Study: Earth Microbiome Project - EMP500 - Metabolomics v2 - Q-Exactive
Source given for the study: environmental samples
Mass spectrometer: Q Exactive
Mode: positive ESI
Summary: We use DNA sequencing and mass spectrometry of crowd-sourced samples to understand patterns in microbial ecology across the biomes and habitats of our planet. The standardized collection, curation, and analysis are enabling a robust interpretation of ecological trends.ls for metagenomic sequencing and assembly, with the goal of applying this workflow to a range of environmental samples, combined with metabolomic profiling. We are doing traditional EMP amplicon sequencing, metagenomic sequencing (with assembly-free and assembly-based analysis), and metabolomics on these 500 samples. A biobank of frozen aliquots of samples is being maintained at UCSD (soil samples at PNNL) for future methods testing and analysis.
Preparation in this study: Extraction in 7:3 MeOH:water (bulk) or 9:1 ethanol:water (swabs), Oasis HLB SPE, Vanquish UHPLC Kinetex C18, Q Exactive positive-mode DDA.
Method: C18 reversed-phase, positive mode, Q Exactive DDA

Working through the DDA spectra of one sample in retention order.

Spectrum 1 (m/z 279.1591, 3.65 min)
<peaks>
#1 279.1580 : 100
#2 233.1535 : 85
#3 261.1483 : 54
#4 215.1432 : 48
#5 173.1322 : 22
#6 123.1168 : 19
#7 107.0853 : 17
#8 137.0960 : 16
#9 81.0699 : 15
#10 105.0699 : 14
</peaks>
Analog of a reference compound (CC(C(=O)O)=C1CCC2(C)CCC(O)C(C)C2C1=O); mass difference +12.0000, +C. So [M+H]+ of C16H22O4. The scaffold is a hypothesis.

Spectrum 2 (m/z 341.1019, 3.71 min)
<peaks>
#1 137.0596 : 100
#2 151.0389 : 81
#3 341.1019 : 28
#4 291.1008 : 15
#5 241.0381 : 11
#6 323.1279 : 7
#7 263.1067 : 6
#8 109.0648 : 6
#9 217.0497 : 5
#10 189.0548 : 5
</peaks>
Fragment formulas: 263.1067 C18H15O2+, 217.0497 C12H9O4+, 189.0548 C11H9O3+, 151.0389 C8H7O3+, 137.0596 C8H9O2+, 109.0648 C7H9O+. The ion is C19H17O6+.

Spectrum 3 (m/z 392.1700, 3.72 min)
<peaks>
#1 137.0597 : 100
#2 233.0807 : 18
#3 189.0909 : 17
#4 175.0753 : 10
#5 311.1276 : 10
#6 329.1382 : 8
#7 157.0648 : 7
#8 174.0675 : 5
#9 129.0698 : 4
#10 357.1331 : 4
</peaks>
Nortrachelogenin, C20H22O7, [M+NH4]+, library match (level 2). SMILES COc1cc(CC2COC(=O)C2(O)Cc2ccc(O)c(OC)c2)ccc1O

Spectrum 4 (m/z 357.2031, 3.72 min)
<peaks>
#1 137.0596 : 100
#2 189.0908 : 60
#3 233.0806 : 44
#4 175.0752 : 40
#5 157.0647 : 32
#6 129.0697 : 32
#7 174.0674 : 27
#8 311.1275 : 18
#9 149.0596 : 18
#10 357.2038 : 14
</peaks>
The ion is C20H30NaO4+. Another ion of the same compound would help confirm this.

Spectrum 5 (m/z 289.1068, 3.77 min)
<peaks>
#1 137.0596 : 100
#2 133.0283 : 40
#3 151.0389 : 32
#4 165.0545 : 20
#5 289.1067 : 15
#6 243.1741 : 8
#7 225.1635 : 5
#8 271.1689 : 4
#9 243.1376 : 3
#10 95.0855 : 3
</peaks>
Likely formula C16H16O5 ([M+H]+, ion C16H17O5+). Likely class: Stilbenes.
Structure candidates for C16H16O5 [M+H]+, most likely first: 1,2-bis(4-hydroxy-3-methoxyphenyl)ethanone, COc1cc(CC(=O)c2ccc(O)c(OC)c2)ccc1O: 0.15 | COc1ccc(C(=O)Cc2ccc(O)c(OC)c2)c(O)c1: 0.03 | none of these: 0.82

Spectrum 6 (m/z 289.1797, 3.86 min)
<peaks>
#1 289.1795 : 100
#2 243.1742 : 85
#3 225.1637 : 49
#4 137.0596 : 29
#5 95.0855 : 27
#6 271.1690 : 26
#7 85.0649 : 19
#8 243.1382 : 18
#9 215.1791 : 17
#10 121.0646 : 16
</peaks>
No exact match. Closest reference: 7-hydroxy-1,4a-dimethyl-9-oxo-7-propan-2-yl-2,3,4,4b,5,6,10,10a-octahydrophenanthrene-1-carboxylic acid, CC(C)C1(O)C=C2C(=O)CC3C(C)(C(=O)O)CCCC3(C)C2CC1 ([M+H-H2O]+ 317.2111), shifted by -28.0313 (-C2H4). That gives C18H25O3+. The scaffold is a hypothesis.

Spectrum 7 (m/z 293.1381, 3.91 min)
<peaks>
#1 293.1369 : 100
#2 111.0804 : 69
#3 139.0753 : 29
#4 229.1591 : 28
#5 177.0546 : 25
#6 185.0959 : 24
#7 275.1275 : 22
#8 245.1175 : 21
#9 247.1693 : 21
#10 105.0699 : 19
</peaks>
Main product ions: 185.0959 C13H13O+, 177.0546 C10H9O3+, 139.0753 C8H11O2+, 111.0804 C7H11O+. The ion is C16H21O5+.

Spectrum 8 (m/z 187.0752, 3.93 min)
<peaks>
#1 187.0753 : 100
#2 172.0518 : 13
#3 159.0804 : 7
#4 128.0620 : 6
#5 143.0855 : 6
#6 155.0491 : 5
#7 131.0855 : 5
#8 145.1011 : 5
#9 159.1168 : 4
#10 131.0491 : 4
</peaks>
Assigned ions: 159.0804 C11H11O+, 155.0491 C11H7O+, 143.0855 C11H11+. The ion is C12H11O2+.

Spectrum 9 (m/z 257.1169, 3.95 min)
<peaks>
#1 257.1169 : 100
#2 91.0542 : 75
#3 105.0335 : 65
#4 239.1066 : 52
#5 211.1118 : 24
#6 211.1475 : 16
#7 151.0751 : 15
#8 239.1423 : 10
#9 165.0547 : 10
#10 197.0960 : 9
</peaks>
Fragments: 105.0335 C7H5O+, 91.0542 C7H7+. The ion is C16H17O3+.

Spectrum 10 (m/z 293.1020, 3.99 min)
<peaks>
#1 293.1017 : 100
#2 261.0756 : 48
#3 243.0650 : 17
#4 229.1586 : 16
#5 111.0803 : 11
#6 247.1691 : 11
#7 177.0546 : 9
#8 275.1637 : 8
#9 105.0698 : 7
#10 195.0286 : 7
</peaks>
Main product ions: 261.0756 C14H13O5+, 243.0650 C14H11O4+, 111.0803 C7H11O+. The ion is C15H17O6+.

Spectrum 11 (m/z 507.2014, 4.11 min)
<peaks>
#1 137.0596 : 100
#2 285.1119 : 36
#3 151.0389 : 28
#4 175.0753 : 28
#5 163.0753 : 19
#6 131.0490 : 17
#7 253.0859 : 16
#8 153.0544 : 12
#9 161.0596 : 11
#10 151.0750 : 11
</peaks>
The ion is C29H31O8+.

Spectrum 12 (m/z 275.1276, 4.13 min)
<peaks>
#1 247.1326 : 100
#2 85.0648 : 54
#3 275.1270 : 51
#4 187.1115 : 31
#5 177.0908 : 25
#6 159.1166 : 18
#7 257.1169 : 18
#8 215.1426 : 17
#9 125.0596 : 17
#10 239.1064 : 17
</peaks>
The ion is C16H19O4+.

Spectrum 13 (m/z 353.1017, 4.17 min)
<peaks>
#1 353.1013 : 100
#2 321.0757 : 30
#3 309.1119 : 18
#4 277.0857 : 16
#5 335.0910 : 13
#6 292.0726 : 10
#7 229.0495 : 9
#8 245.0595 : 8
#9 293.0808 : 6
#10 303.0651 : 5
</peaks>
Fragment formulas: 321.0757 C19H13O5+, 309.1119 C19H17O4+, 277.0857 C18H13O3+. The ion is C20H17O6+.

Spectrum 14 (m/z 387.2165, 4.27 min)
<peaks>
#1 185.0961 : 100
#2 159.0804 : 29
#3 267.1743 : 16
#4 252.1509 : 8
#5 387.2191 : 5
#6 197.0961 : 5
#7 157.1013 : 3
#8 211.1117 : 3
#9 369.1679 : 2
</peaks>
Assigned ions: 267.1743 C19H23O+, 197.0961 C14H13O+, 185.0961 C13H13O+, 159.0804 C11H11O+. The ion is C23H31O5+.

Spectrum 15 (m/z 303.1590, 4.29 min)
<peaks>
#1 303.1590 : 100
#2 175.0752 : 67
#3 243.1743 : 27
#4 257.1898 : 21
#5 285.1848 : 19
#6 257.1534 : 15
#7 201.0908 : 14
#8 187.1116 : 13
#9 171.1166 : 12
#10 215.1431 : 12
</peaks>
The ion is C18H23O4+.

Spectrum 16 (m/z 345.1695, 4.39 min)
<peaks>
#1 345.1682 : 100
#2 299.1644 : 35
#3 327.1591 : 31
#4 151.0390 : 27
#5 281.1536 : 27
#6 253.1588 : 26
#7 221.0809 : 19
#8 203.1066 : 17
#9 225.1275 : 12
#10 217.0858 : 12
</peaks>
The ion is C20H25O5+.

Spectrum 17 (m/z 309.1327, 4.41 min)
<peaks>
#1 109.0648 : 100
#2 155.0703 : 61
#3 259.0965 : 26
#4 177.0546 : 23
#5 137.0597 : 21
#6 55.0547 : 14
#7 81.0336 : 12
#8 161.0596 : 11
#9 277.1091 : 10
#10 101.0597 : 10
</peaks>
Tentative composition C16H21O6+.

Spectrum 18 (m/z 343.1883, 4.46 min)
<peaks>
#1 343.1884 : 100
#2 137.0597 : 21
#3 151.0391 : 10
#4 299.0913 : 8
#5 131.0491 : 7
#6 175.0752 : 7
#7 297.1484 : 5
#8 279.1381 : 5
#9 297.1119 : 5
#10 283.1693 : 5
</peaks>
The ion is C19H28NaO4+. Another ion of the same compound would help confirm this.

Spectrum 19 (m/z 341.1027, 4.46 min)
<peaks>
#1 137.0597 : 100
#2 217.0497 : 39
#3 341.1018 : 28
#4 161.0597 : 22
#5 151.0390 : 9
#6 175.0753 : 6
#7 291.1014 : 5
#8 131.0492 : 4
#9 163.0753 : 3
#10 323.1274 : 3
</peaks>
The ion is C19H17O6+.

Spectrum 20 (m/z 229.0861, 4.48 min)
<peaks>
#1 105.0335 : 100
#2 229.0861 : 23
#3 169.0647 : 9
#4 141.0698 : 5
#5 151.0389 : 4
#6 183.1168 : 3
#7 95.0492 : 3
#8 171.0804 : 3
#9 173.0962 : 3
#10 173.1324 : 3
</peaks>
Likely formula C14H12O3 ([M+H]+, ion C14H13O3+).

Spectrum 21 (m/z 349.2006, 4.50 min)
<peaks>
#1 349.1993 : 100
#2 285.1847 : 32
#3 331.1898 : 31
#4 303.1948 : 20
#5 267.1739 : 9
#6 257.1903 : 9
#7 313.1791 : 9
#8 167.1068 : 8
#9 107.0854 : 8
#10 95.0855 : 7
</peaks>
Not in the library, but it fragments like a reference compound (C=CC1(C)CC(O)C2(CCC3C(C)(C(=O)O)CCCC3(C)C2=O)C1) offset by +13.9793 = +O -H2. Ion C20H29O5+, neutral C20H28O5. The link is tentative.

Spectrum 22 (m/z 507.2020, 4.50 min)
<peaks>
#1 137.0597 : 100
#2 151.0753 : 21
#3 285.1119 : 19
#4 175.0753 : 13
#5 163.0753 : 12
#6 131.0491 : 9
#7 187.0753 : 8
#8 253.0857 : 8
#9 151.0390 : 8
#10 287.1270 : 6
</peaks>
Main product ions: 151.0753 C9H11O2+, 137.0597 C8H9O2+. Likely formula C29H30O8 ([M+H]+, ion C29H31O8+).

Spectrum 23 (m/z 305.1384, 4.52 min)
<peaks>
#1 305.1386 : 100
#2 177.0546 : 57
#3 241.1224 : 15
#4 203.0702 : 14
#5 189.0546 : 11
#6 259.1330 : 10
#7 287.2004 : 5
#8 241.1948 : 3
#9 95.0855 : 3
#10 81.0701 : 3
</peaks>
The ion is C17H21O5+.

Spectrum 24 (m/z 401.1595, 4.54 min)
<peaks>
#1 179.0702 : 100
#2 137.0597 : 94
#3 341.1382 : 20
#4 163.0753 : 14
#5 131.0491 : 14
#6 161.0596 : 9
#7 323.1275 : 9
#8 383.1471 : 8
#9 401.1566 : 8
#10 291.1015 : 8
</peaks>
Fragments: 341.1382 C20H21O5+, 179.0702 C10H11O3+, 163.0753 C10H11O2+, 161.0596 C10H9O2+, 137.0597 C8H9O2+, 131.0491 C9H7O+. Likely formula C22H24O7 ([M+H]+, ion C22H25O7+).
Structure candidates for C22H24O7 [M+H]+, most likely first: COc1cc(CC2COC(=O)C2Cc2ccc(OC(C)=O)c(OC)c2)ccc1O (in silico): 0.13 | COc1cc(CC2C(=O)OCC2Cc2ccc(OC(C)=O)c(OC)c2)ccc1O (in silico): 0.04 | none of these: 0.83

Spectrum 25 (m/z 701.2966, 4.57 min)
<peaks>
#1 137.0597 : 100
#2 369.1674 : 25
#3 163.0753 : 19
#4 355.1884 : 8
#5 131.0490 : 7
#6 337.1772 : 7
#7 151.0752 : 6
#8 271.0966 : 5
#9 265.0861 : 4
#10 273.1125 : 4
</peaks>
No confident match or formula.

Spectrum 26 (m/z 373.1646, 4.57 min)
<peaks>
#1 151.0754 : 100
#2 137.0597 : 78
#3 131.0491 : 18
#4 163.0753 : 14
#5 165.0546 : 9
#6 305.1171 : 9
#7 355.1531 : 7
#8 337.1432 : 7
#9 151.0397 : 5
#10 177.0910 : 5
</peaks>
Fragments: 337.1432 C21H21O4+, 305.1171 C20H17O3+, 177.0910 C11H13O2+, 165.0546 C9H9O3+, 151.0754 C9H11O2+, 137.0597 C8H9O2+. [M+H]+ of C21H24O6. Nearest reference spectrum arctigenin, COc1cc(CC2C(=O)OCC2Cc2ccc(OC)c(OC)c2)ccc1O; the fit is partial, so an isomer is as likely.

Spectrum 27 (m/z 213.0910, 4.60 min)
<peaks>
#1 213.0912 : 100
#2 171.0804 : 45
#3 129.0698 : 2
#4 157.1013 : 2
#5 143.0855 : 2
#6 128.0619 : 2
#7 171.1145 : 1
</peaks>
The ion is C14H13O2+.

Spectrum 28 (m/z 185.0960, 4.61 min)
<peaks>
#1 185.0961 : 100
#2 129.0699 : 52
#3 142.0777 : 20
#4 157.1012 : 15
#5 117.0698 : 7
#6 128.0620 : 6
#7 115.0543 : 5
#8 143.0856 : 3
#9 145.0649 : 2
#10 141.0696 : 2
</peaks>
The ion is C13H13O+.

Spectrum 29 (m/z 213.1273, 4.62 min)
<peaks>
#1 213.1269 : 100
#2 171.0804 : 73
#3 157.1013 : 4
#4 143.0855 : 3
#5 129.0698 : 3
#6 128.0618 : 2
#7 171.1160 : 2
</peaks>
The ion is C15H17O+.

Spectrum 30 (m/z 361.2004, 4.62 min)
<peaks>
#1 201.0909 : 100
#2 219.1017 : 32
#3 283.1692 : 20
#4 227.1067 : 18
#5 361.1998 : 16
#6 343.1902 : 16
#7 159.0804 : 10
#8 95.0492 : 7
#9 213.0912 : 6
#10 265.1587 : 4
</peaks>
Fragments: 343.1902 C21H27O4+, 283.1692 C19H23O2+, 227.1067 C15H15O2+, 219.1017 C13H15O3+, 201.0909 C13H13O2+, 159.0804 C11H11O+. The ion is C21H29O5+.

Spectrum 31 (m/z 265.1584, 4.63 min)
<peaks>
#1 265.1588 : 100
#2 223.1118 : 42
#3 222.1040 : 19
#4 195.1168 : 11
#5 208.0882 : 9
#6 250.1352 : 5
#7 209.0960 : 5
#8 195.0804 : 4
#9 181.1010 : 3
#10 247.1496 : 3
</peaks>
The ion is C19H21O+. May be an in-source fragment.

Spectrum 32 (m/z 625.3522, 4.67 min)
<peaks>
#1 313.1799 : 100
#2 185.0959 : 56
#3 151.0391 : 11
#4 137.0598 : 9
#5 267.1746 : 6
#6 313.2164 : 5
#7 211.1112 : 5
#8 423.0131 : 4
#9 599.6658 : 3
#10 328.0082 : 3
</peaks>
Assigned ions: 313.1799 C20H25O3+, 185.0959 C13H13O+, 151.0391 C8H7O3+, 137.0598 C8H9O2+. The ion is C40H49O6+.

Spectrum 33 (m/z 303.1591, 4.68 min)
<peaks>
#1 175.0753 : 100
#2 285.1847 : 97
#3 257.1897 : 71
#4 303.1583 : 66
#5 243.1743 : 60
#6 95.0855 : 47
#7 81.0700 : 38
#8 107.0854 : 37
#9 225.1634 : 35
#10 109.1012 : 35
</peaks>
The ion is C18H23O4+.

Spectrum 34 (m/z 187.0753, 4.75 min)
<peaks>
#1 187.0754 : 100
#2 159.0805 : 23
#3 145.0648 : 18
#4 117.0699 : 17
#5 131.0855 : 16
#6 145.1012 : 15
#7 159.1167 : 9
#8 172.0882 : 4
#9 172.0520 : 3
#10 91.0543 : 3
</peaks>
The ion is C12H11O2+.

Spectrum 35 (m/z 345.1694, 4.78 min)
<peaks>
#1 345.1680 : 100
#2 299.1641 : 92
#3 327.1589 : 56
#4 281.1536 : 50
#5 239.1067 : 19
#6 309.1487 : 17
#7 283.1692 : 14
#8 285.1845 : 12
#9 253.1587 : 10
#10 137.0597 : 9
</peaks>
The ion is C20H25O5+.

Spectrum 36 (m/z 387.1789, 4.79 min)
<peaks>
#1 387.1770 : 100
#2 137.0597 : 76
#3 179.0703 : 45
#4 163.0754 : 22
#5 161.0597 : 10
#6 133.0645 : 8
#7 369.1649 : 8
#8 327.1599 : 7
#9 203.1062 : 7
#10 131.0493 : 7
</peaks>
No confident match or formula.

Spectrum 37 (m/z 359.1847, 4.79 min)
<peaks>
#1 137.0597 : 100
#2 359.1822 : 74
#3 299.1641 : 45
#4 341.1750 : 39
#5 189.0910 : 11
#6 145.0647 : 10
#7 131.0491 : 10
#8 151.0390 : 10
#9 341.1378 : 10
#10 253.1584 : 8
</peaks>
Peaks explained: 341.1750 C21H25O4+, 299.1641 C19H23O3+, 137.0597 C8H9O2+. The ion is C21H27O5+.

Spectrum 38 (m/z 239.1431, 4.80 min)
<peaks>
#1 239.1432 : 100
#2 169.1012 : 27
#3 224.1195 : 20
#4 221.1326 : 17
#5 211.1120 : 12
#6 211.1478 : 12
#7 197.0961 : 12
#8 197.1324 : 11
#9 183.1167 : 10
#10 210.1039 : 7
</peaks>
Main product ions: 221.1326 C17H17+, 211.1120 C15H15O+, 169.1012 C13H13+. The ion is C17H19O+.
